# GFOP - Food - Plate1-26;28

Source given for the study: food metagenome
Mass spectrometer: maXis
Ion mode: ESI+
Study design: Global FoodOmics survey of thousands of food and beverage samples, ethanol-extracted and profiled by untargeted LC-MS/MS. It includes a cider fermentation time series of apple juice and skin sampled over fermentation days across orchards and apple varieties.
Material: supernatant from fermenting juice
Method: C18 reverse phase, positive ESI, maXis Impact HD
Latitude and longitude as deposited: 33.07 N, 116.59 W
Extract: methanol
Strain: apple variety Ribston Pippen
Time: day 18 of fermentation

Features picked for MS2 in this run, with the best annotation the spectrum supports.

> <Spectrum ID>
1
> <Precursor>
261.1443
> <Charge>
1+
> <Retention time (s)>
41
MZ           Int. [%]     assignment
84.045       100.00       C4H6NO+
86.097       57.86        C5H12N+
132.102      44.46        C6H14NO2+
102.055      23.38        C4H8NO2+
197.127      21.30        C10H17N2O2+
140.070      9.59         C7H10NO2+
84.081       8.59         C5H10N+
207.018      6.40
193.001      5.39
136.075      5.37         C8H10NO+
243.135      4.97
149.012      4.51
114.091      4.32         C6H12NO+
129.102      4.32         C6H13N2O+
214.144      4.24
Annotation: Ion C11H21N2O5+, likely [M+H]+ of C11H20N2O5; structure open. Class: Carboxylic acids and derivatives.
Structure candidates for C11H20N2O5 [M+H]+, most likely first: Glu-Leu, CC(C)CC(NC(=O)C(N)CCC(=O)O)C(=O)O (50%) | glutamylisoleucine, CCC(C)C(NC(=O)C(N)CCC(=O)O)C(=O)O (4%) | not listed (46%)

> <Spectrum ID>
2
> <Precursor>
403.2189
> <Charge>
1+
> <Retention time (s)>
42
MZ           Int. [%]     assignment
143.117      100.00       C7H15N2O+
171.113      72.56        C8H15N2O2+
72.082       36.16
233.113      26.83        C9H17N2O5+
86.096       9.29         C5H12N+
129.102      6.38         C6H13N2O+
172.115      5.81
144.120      5.58
155.081      5.29         C7H11N2O2+
137.059      4.39         C8H9O2+
235.147      4.39
130.085      4.28
110.072      4.00         C5H8N3+
Annotation: Ion C17H31N4O7+, likely [M+H]+ of C17H30N4O7; structure open.

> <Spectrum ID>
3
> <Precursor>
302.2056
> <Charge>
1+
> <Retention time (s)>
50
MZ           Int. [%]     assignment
86.097       100.00       C5H12N+
185.164      39.58        C10H21N2O+
72.082       26.81
189.123      26.34        C8H17N2O3+
102.091      24.35
84.082       10.43
123.116      10.35
87.101       8.56
203.140      5.62         C9H19N2O3+
186.167      5.38
159.113      4.72
110.071      4.70
69.071       4.64
Annotation: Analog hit: H-Leu-Ile-OH | CCC(C)C(NC(=O)C(N)CC(C)C)C(=O)O | [M+H]+ | delta +57.0215 | +C2H3NO. Ion C14H28N3O4+, neutral C14H27N3O4. The formula is firmer than the structure.

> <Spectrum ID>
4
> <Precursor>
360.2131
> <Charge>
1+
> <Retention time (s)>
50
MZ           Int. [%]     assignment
86.097       100.00       C5H12N+
185.164      90.19        C10H21N2O+
148.060      57.57        C5H10NO4+
245.114      34.96        C10H17N2O5+
72.082       32.45        C4H10N+
247.128      25.20        C10H19N2O5+
289.152      17.54
213.161      16.82
261.143      16.82
186.168      13.56
84.080       12.32        C5H10N+
129.103      10.27        C6H13N2O+
130.051      10.23        C5H8NO3+
185.055      10.14        C7H9N2O4+
166.086      9.11         C9H12NO2+
130.087      8.81
201.120      8.69
212.092      8.22         C10H14NO4+
87.102       7.96
116.070      7.36         C5H10NO2+
149.062      7.10
175.118      6.93
260.112      6.63         C11H18NO6+
73.086       6.03
70.064       5.86         C4H8N+
173.126      5.86
110.070      5.39
114.103      5.31         C5H12N3+
185.126      5.14
140.107      5.09         C8H14NO+
154.086      5.01         C8H12NO2+
112.080      4.75
200.088      4.53         C4H14N3O6+
157.135      4.49
246.123      4.49         C13H16N3O2+
140.075      4.36
Annotation: Ion C16H30N3O6+, likely [M+H]+ of C16H29N3O6; structure open.

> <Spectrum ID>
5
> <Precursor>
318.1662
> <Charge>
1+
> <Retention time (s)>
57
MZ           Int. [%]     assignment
116.071      100.00       C5H10NO2+
159.077      94.92        C6H11N2O3+
173.128      87.16        C8H17N2O2+
132.101      61.38        C6H14NO2+
86.097       54.44        C5H12N+
141.065      31.15        C6H9N2O2+
203.101      28.86
114.055      20.15        C5H8NO2+
219.135      19.90
161.092      18.91        C6H13N2O3+
129.103      18.66
88.038       17.31        C3H6NO2+
128.106      16.38        C7H14NO+
99.056       15.94        C4H7N2O+
203.139      15.27        C9H19N2O3+
154.086      14.03        C8H12NO2+
110.072      13.78        C5H8N3+
124.038      12.67        C6H6NO2+
72.083       10.50
84.043       9.83         C4H6NO+
141.100      9.21
96.044       8.28         C5H6NO+
110.097      8.16         C7H12N+
98.025       7.91
101.067      7.91
142.049      7.91         C6H8NO3+
84.082       7.85
98.060       7.67         C5H8NO+
130.086      7.67         C6H12NO2+
126.092      7.23         C7H12NO+
208.991      7.23
201.126      7.10
70.066       7.04
181.051      7.04
120.080      6.86         C8H10N+
169.046      6.74         C3H9N2O6+
Annotation: Ion C13H24N3O6+, likely [M+H]+ of C13H23N3O6; structure open.
Structure candidates for C13H23N3O6 [M+H]+, most likely first: Asp-Ala-Ile, CCC(C)C(NC(=O)C(C)NC(=O)C(N)CC(=O)O)C(=O)O (6%) | Asp-Ala-Leu, CC(C)CC(NC(=O)C(C)NC(=O)C(N)CC(=O)O)C(=O)O (6%) | not listed (88%)

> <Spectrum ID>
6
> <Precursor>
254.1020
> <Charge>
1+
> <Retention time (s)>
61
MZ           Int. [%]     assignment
129.069      100.00       C10H9+
172.075      96.24        C11H10NO+
144.081      78.52        C10H10N+
190.085      44.75        C11H12NO2+
117.069      34.89        C9H9+
135.080      34.03        C9H11O+
91.054       31.98        C7H7+
154.065      24.22        C11H8N+
146.095      23.73
145.064      19.31        C10H9O+
128.062      18.41        C10H8+•
155.061      16.46
74.025       11.93
173.059      11.80        C11H9O2+
208.096      9.91         C11H14NO3+
130.072      9.60
115.054      8.35         C9H7+
173.077      7.65
218.081      6.88         C12H12NO3+
162.090      6.40
118.074      6.11
84.082       5.71
Annotation: Ion C12H16NO5+, likely [M+H]+ of C12H15NO5; structure open.
Structure candidates for C12H15NO5 [M+H]+, most likely first: 4-amino-2-benzyl-2-hydroxypentanedioic acid, NC(CC(O)(Cc1ccccc1)C(=O)O)C(=O)O (30%) | NC(C(=O)O)C(O)C(Cc1ccccc1)C(=O)O (in silico) (4%) | 3-amino-2-hydroxy-2-(2-phenylethyl)butanedioic acid, NC(C(=O)O)C(O)(CCc1ccccc1)C(=O)O (4%) | not listed (62%)

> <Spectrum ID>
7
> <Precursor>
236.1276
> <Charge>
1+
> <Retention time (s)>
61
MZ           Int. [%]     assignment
119.073      100.00       C8H9N+•
190.122      54.83        C12H16NO+
120.080      28.39
172.111      19.38        C12H14N+
118.065      17.43        C8H8N+
103.053      13.55        C8H7+
91.054       9.77         C7H7+
157.088      6.38
131.084      5.51
164.985      4.91
156.080      4.28         C11H10N+
105.069      4.09         C8H9+
Annotation: Ion C13H18NO3+, likely [M+H]+ of C13H17NO3; structure open.
Structure candidates for C13H17NO3 [M+H]+, most likely first: CC(=O)C(C)NC(Cc1ccccc1)C(=O)O (in silico) (19%) | not listed (81%)

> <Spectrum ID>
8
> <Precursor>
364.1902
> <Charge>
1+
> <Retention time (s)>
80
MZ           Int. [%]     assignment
169.134      100.00       C9H17N2O+
217.137      43.09        C10H21N2OS+
172.115      38.43        C9H18NS+
86.097       37.23
104.053      36.11        C4H10NS+
136.075      22.95        C8H10NO+
124.112      21.01        C8H14N+
200.127      15.78        C10H18NO3+
120.079      13.06
186.112      11.36        C9H16NO3+
170.135      10.22
309.179      7.68
251.106      6.88         C9H19N2O4S+
233.093      6.45
218.138      6.43
110.071      5.59         C5H8N3+
150.092      4.45         C9H12NO+
190.121      4.41
152.106      4.04         C9H14NO+
Annotation: Ion C15H30N3O5S+, likely [M+H]+ of C15H29N3O5S; structure open.
Structure candidates for C15H29N3O5S [M+H]+, most likely first: Leu-Met-Thr, CSCCC(NC(=O)C(N)CC(C)C)C(=O)NC(C(=O)O)C(C)O (6%) | Ile-Met-Thr, CCC(C)C(N)C(=O)NC(CCSC)C(=O)NC(C(=O)O)C(C)O (4%) | not listed (90%)
